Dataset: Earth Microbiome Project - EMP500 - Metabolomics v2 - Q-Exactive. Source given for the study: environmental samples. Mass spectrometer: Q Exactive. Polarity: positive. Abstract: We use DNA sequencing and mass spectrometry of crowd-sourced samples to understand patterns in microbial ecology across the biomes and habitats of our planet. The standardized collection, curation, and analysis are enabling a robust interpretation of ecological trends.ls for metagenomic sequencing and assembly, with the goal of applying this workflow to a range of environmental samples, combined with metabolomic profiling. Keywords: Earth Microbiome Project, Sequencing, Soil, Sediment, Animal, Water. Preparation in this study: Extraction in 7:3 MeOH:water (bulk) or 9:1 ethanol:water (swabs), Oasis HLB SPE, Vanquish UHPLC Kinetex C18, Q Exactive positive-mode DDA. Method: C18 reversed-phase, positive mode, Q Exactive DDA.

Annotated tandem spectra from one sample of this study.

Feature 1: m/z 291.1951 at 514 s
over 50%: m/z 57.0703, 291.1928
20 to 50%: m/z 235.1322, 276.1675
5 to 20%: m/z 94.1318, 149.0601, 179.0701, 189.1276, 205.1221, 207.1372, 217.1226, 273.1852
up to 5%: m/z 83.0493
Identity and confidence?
Not annotated.

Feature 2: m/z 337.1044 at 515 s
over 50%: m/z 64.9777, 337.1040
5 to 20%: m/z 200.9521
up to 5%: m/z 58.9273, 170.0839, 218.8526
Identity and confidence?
No confident match or formula.

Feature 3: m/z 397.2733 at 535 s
over 50%: m/z 57.0703 [C4H9+], 187.0752 [C12H11O2+], 229.0855 [C14H13O3+]
20 to 50%: m/z 243.1377 [C16H19O2+], 285.1481 [C18H21O3+], 299.1999 [C20H27O2+]
5 to 20%: m/z 60.0642, 155.9755, 329.2415, 341.2123 [C22H29O3+], 397.2755 [precursor]
Which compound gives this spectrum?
Ion formula C26H37O3+; adduct and structure open.

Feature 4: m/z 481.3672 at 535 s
over 50%: m/z 57.0703 [C4H9+], 369.2419 [C24H33O3+], 425.3046 [C28H41O3+]
20 to 50%: m/z 135.0802 [C9H11O+], 257.1169 [C16H17O3+], 313.1801 [C20H25O3+], 395.2949 [C27H39O2+]
5 to 20%: m/z 136.8911, 150.1940, 163.0750 [C10H11O2+], 195.1382 [C12H19O2+], 219.8413, 233.1537 [C15H21O2+], 250.0275
up to 5%: m/z 59.0150
Which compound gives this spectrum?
Ion formula probably C32H49O3+.

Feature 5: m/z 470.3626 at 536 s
over 50%: m/z 229.0858 [C14H13O3+], 285.1483 [C18H21O3+]
20 to 50%: m/z 57.0703 [C4H9+], 187.0750 [C12H11O2+], 341.2105 [C22H29O3+]
5 to 20%: m/z 229.1086, 243.1378 [C16H19O2+], 299.2013 [C20H27O2+], 397.2745 [C26H37O3+]
up to 5%: m/z 59.0183, 184.9502, 221.9081, 427.2566
Best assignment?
Likely formula C30H44O3 ([M+NH4]+, ion C30H48NO3+).
